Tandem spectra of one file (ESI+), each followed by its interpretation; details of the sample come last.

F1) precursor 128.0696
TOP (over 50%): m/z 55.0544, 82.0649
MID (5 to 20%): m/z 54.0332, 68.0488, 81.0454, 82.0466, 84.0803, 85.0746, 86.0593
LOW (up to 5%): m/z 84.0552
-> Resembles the [M+H]+ spectrum of Proline (O=C(O)C1CCCN1, m/z 116.0706); the precursor differs by +C. 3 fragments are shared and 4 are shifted. That gives C6H9NO2 ([M+H]+). The link is tentative. It comes off at 5.0 min.
Peaks:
54.0332: C3H4N+ (loss of C3H6O2)
55.0544: C4H7+ (loss of C2H3NO2)
68.0488: C4H6N+ (loss of C2H4O2)
82.0649: C5H8N+ (loss of CH2O2)

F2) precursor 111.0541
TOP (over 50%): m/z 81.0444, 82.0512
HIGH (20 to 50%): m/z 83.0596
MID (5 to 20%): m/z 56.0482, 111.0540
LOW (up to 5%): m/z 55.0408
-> Ion C5H7N2O+, likely [M+H]+ of C5H6N2O; structure open. Likely class: Azoles. It comes off at 5.1 min.
Peaks:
56.0482: C3H6N+ (loss of C2HNO)
81.0444: C4H5N2+ (loss of CH2O)
83.0596: C4H7N2+ (loss of CO)
111.0540: C5H7N2O+ precursor
Ranked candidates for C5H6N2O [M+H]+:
49% Imidazole-4-acetaldehyde, O=CCc1c[nH]cn1
51% none of these

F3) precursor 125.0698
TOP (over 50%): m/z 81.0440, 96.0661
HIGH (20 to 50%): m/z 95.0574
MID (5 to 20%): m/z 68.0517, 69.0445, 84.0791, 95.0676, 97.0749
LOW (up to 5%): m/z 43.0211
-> Ion C6H9N2O+, likely [M+H]+ of C6H8N2O; structure open. Likely class: Azoles. It comes off at 5.1 min.
Peaks:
69.0445: C3H5N2+ (loss of C3H4O)
81.0440: C4H5N2+ (loss of C2H4O)
97.0749: C5H9N2+ (loss of CO)
Ranked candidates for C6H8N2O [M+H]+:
20% 2-(3-methylimidazol-4-yl)acetaldehyde, Cn1cncc1CC=O
19% Cn1cnc(CC=O)c1
3% 4-methylpyrazine-1-carbaldehyde, CN1C=CN(C=O)C=C1
58% none of these

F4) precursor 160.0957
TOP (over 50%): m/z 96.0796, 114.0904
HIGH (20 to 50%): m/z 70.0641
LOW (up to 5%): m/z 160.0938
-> Ion C7H14NO3+, likely [M+H]+ of C7H13NO3; structure open. Likely class: Carboxylic acids and derivatives. It comes off at 5.1 min.
Peaks:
70.0641: C4H8N+ (loss of C3H6O3)
96.0796: C6H10N+ (loss of CH2O2 + H2O)
114.0904: C6H12NO+ (loss of CH2O2)

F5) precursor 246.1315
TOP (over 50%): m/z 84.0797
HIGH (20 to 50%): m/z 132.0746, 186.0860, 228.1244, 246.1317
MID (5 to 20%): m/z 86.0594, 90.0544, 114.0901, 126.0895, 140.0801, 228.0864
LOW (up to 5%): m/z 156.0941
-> Formula only (level 4): ion C11H20NO5+; adduct uncertain. It comes off at 5.1 min.
Peaks:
84.0797: C5H10N+
86.0594: C4H8NO+
90.0544: C3H8NO2+
114.0901: C6H12NO+
126.0895: C7H12NO+
228.1244: C11H18NO4+ (loss of H2O)
246.1317: C11H20NO5+ precursor

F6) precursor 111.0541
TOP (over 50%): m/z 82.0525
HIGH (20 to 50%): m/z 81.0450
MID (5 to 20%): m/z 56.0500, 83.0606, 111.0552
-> Ion C5H7N2O+, likely [M+H]+ of C5H6N2O; structure open. Likely class: Azoles. It comes off at 5.1 min.
Peaks:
56.0500: C3H6N+ (loss of C2HNO)
81.0450: C4H5N2+ (loss of CH2O)
83.0606: C4H7N2+ (loss of CO)
111.0552: C5H7N2O+ precursor
Ranked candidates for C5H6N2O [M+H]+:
49% Imidazole-4-acetaldehyde, O=CCc1c[nH]cn1
51% none of these

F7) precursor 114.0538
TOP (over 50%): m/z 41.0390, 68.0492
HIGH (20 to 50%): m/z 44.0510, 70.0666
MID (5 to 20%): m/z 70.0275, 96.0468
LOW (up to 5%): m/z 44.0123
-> Ion formula C5H8NO2+; adduct and structure open. Possibly formed in the source. It comes off at 5.1 min.
Peaks:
41.0390: C3H5+ (loss of C2H3NO2)
44.0123: CH2NO+ (loss of C4H6O)
44.0510: C2H6N+ (loss of C3H2O2)
68.0492: C4H6N+ (loss of CH2O2)
70.0275: C3H4NO+ (loss of C2H4O)
70.0666: C4H8N+ (loss of CO2)

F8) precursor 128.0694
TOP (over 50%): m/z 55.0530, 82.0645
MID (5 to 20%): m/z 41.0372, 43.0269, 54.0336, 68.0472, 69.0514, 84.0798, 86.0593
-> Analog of Proline (O=C(O)C1CCCN1); mass difference +12.0000, +C. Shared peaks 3, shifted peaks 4. Ion C6H10NO2+, neutral C6H9NO2. The link is tentative. It comes off at 5.1 min.
Peaks:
41.0372: C3H5+ (loss of C3H5NO2)
54.0336: C3H4N+ (loss of C3H6O2)
55.0530: C4H7+ (loss of C2H3NO2)
82.0645: C5H8N+ (loss of CH2O2)

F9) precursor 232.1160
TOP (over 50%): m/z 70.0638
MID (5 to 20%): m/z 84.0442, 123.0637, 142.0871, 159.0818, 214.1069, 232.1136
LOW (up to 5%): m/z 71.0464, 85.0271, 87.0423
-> Ion formula C10H18NO5+; adduct and structure open. It comes off at 5.1 min.
Peaks:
70.0638: C4H8N+
84.0442: C4H6NO+
85.0271: C4H5O2+
87.0423: C4H7O2+
123.0637: C4H11O4+
142.0871: C7H12NO2+ (loss of C3H6O3)
214.1069: C10H16NO4+ (loss of H2O)

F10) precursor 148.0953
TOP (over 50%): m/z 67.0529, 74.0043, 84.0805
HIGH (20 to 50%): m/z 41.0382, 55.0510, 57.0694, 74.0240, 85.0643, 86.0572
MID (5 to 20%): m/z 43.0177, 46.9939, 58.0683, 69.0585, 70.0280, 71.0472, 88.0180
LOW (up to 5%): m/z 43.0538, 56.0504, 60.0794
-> Ion formula C6H14NO3+; adduct and structure open. Likely class: Carboxylic acids and derivatives. It comes off at 5.1 min.
Peaks:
41.0382: C3H5+
43.0177: C2H3O+
43.0538: C3H7+
56.0504: C3H6N+ (loss of C3H8O3)
57.0694: C4H9+ (loss of C2H5NO3)
60.0794: C3H10N+ (loss of C3H4O3)
67.0529: C5H7+ (loss of CH7NO3)
70.0280: C3H4NO+ (loss of C3H10O2)
71.0472: C4H7O+ (loss of C2H7NO2)
74.0240: C2H4NO2+ (loss of C4H10O)
84.0805: C5H10N+ (loss of CH2O2 + H2O)
85.0643: C5H9O+ (loss of CH5NO2)

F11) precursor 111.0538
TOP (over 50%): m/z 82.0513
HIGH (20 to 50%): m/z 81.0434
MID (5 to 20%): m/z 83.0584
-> Ion C5H7N2O+, likely [M+H]+ of C5H6N2O; structure open. Likely class: Azoles. It comes off at 5.2 min.
Peaks:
81.0434: C4H5N2+ (loss of CH2O)
83.0584: C4H7N2+ (loss of CO)
Ranked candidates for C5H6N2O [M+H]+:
49% Imidazole-4-acetaldehyde, O=CCc1c[nH]cn1
51% none of these

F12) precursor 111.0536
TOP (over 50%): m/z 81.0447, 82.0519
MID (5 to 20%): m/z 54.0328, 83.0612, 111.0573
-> Ion C5H7N2O+, likely [M+H]+ of C5H6N2O; structure open. Likely class: Azoles. It comes off at 5.2 min.
Peaks:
54.0328: C3H4N+ (loss of C2H3NO)
81.0447: C4H5N2+ (loss of CH2O)
83.0612: C4H7N2+ (loss of CO)
Ranked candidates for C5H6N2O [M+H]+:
49% Imidazole-4-acetaldehyde, O=CCc1c[nH]cn1
51% none of these

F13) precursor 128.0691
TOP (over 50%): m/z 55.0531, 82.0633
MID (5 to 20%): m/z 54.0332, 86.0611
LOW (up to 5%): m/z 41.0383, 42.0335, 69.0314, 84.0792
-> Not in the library, but it fragments like Proline (O=C(O)C1CCCN1) offset by +12.0000 = +C. 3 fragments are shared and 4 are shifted. So [M+H]+ of C6H9NO2. The scaffold is a hypothesis. It comes off at 5.2 min.
Peaks:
41.0383: C3H5+ (loss of C3H5NO2)
42.0335: C2H4N+ (loss of C4H6O2)
54.0332: C3H4N+ (loss of C3H6O2)
55.0531: C4H7+ (loss of C2H3NO2)
82.0633: C5H8N+ (loss of CH2O2)

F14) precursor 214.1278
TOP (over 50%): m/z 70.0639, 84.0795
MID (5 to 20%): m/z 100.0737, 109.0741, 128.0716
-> Ion C8H16N5O2+, likely [M+H]+ of C8H15N5O2; structure open. Likely class: Carboxylic acids and derivatives. It comes off at 5.2 min.
Peaks:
70.0639: C4H8N+
84.0795: C5H10N+
109.0741: C6H9N2+
128.0716: C6H10NO2+ (loss of C2H6N4)

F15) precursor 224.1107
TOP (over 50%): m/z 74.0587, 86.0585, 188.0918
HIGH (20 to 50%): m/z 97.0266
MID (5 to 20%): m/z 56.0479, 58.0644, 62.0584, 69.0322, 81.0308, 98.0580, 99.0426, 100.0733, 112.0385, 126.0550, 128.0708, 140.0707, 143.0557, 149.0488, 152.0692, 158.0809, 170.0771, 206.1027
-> Ion C8H18NO6+, likely [M+H]+ of C8H17NO6; structure open. Likely class: Organooxygen compounds. It comes off at 5.2 min.
Peaks:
56.0479: C3H6N+
58.0644: C3H8N+
62.0584: C2H8NO+
69.0322: C4H5O+
74.0587: C3H8NO+
86.0585: C4H8NO+
97.0266: C5H5O2+
98.0580: C5H8NO+
99.0426: C5H7O2+
112.0385: C5H6NO2+
126.0550: C6H8NO2+ (loss of C2H10O4)
128.0708: C6H10NO2+ (loss of C2H8O4)
140.0707: C7H10NO2+ (loss of CH8O4)
152.0692: C8H10NO2+ (loss of H8O4)
158.0809: C7H12NO3+ (loss of CH6O3)
188.0918: C8H14NO4+ (loss of 2 H2O)
206.1027: C8H16NO5+ (loss of H2O)

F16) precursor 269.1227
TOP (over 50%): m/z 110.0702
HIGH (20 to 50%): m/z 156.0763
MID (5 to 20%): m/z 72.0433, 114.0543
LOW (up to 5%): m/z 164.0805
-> Level 2: N-Acetyl-L-carnosine | C11H16N4O4 | [M+H]+ | C(CNC(C)=O)C(=O)NC(Cc1cnc[nH]1)C(=O)O. (Organic acids and derivatives > Peptidomimetics). It comes off at 5.2 min.
Peaks:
72.0433: C3H6NO+
110.0702: C5H8N3+ histidine immonium
114.0543: C5H8NO2+ (piece *C(=O)CCNC(C)=O)
156.0763: C6H10N3O2+ (piece *NC(Cc1cnc[nH]1)C(=O)O)
164.0805: C8H10N3O+

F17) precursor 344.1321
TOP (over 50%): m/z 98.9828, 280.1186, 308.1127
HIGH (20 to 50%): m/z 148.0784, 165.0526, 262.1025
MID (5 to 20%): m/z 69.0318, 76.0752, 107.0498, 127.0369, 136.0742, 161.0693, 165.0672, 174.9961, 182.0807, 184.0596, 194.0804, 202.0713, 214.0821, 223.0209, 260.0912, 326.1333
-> Ion C15H22NO8+, likely [M+H]+ of C15H21NO8; structure open. Likely class: Carboxylic acids and derivatives. It comes off at 5.3 min.
Peaks:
69.0318: C4H5O+
76.0752: C3H10NO+
107.0498: C7H7O+
127.0369: C6H7O3+
136.0742: C8H10NO+
165.0526: C9H9O3+
165.0672: C13H9+
182.0807: C9H12NO3+
184.0596: C8H10NO4+
194.0804: C10H12NO3+
202.0713: C8H12NO5+
260.0912: C14H14NO4+ (loss of CH8O4)
280.1186: C14H18NO5+ (loss of CH2O2 + H2O)
308.1127: C15H18NO6+ (loss of 2 H2O)
Ranked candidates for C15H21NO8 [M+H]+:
9% N-Fructosyl tyrosine, O=C(O)C(Cc1ccc(O)cc1)NCC1(O)OC(CO)C(O)C1O
8% N-(1-deoxy-fructopyranos-1-yl)-tyrosine betaine, O=C(O)C(Cc1ccc(O)cc1)NCC1(O)OCC(O)C(O)C1O
7% O=C(O)C(Cc1ccc(O)cc1)NCC(=O)C(O)C(O)C(O)CO
76% none of these

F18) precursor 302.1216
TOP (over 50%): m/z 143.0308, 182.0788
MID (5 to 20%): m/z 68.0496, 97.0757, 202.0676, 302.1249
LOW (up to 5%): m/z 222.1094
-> Ion C11H21NNaO7+, likely [M+Na]+ of C11H21NO7; structure open. It comes off at 5.3 min.
Peaks:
68.0496: C4H6N+
143.0308: C4H8NaO4+
202.0676: C6H13NNaO5+
222.1094: C10H17NNaO3+ (loss of CH4O4)
Ranked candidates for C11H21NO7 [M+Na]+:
13% CC(C)C(NC(C=O)C(O)C(O)C(O)CO)C(=O)O
5% N-(1-deoxy-fructopyranos-1-yl)-valine betaine, CC(C)C(NCC1(O)OCC(O)C(O)C1O)C(=O)O
82% none of these

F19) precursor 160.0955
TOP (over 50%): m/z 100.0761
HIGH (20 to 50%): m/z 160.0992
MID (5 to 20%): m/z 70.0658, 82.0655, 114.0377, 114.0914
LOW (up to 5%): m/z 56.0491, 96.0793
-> Ion formula C7H14NO3+; adduct and structure open. It comes off at 5.3 min.
Peaks:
56.0491: C3H6N+
70.0658: C4H8N+ (loss of C3H6O3)
82.0655: C5H8N+ (loss of C2H6O3)
96.0793: C6H10N+ (loss of CH2O2 + H2O)
100.0761: C5H10NO+ (loss of C2H4O2)
114.0914: C6H12NO+ (loss of CH2O2)

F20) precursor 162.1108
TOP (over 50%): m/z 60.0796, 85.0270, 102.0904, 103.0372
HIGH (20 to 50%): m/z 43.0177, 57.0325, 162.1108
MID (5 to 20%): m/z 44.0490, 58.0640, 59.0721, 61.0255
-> Ion formula C7H16NO3+; adduct and structure open. Likely class: Organonitrogen compounds. It comes off at 5.6 min.
Peaks:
43.0177: C2H3O+
44.0490: C2H6N+
57.0325: C3H5O+
58.0640: C3H8N+
60.0796: C3H10N+
85.0270: C4H5O2+ (loss of C3H11NO)
102.0904: C5H12NO+ (loss of C2H4O2)
103.0372: C4H7O3+ (loss of C3H9N)
162.1108: C7H16NO3+ precursor

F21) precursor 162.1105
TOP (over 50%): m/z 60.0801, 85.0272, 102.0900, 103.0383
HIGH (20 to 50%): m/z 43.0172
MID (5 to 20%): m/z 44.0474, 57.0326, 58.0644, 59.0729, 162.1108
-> Ion formula C7H16NO3+; adduct and structure open. Likely class: Organonitrogen compounds. It comes off at 5.6 min.
Peaks:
43.0172: C2H3O+
44.0474: C2H6N+
57.0326: C3H5O+
58.0644: C3H8N+
60.0801: C3H10N+
85.0272: C4H5O2+ (loss of C3H11NO)
102.0900: C5H12NO+ (loss of C2H4O2)
103.0383: C4H7O3+ (loss of C3H9N)
162.1108: C7H16NO3+ precursor

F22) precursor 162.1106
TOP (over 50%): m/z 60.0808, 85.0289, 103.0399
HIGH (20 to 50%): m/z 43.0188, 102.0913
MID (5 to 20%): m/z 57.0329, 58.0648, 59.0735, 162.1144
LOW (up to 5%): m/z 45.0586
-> Ion formula C7H16NO3+; adduct and structure open. Likely class: Organonitrogen compounds. It comes off at 5.7 min.
Peaks:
43.0188: C2H3O+
57.0329: C3H5O+
58.0648: C3H8N+
60.0808: C3H10N+
85.0289: C4H5O2+ (loss of C3H11NO)
102.0913: C5H12NO+ (loss of C2H4O2)
103.0399: C4H7O3+ (loss of C3H9N)

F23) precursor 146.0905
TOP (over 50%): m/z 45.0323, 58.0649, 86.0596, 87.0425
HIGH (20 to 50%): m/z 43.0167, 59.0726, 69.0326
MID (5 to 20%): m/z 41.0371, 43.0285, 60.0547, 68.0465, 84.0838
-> C5H11N3O2, [M+H]+: 4-guanidinobutanoic acid or an isomer (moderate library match). NC(N)=NCCCC(=O)O. Belongs to Carboxylic acids and derivatives. It comes off at 5.7 min.
Peaks:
41.0371: C3H5+
43.0167: C2H3O+
45.0323: C2H5O+
58.0649: C3H8N+ (loss of C2H4N2O2)
69.0326: C4H5O+ (loss of CH7N3O)
86.0596: C4H8NO+ (loss of CH4N2O)

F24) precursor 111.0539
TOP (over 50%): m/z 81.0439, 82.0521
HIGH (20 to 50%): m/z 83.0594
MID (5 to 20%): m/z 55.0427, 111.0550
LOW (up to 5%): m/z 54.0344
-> Ion C5H7N2O+, likely [M+H]+ of C5H6N2O; structure open. Likely class: Azoles. It comes off at 5.7 min.
Peaks:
54.0344: C3H4N+ (loss of C2H3NO)
81.0439: C4H5N2+ (loss of CH2O)
83.0594: C4H7N2+ (loss of CO)
111.0550: C5H7N2O+ precursor
Ranked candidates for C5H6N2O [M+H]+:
49% Imidazole-4-acetaldehyde, O=CCc1c[nH]cn1
51% none of these

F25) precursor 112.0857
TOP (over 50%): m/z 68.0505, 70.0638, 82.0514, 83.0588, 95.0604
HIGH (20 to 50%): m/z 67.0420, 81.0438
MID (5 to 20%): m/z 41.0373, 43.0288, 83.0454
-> Ion C5H10N3+, likely [M+H]+ of C5H9N3; structure open. It comes off at 5.7 min.
Peaks:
41.0373: C3H5+ (loss of C2H5N3)
68.0505: C4H6N+ (loss of CH4N2)
70.0638: C4H8N+ (loss of CH2N2)
81.0438: C4H5N2+ (loss of CH5N)
83.0588: C4H7N2+ (loss of CH3N)
95.0604: C5H7N2+ (loss of NH3)
Ranked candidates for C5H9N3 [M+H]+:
40% Histamine, NCCc1c[nH]cn1
10% 2,5-dihydropyrrole-1-carboximidamide, N=C(N)N1CC=CC1
3% 5-imino-3,4-dihydro-2H-pyridin-6-amine, N=C1CCCN=C1N
47% none of these

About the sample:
Study design: Metabolites in vinegar were profiled by UPLC-QTOF-MS.
Preparation in this study: UPLC-QTOF-MS of vinegar, positive mode.
This injection: run type: pooled QC; method: positive mode UPLC-QTOF
Study: Analysis of metabolites in vinegar using UPLC-Qtof-MS
Keywords: vinegar
Repository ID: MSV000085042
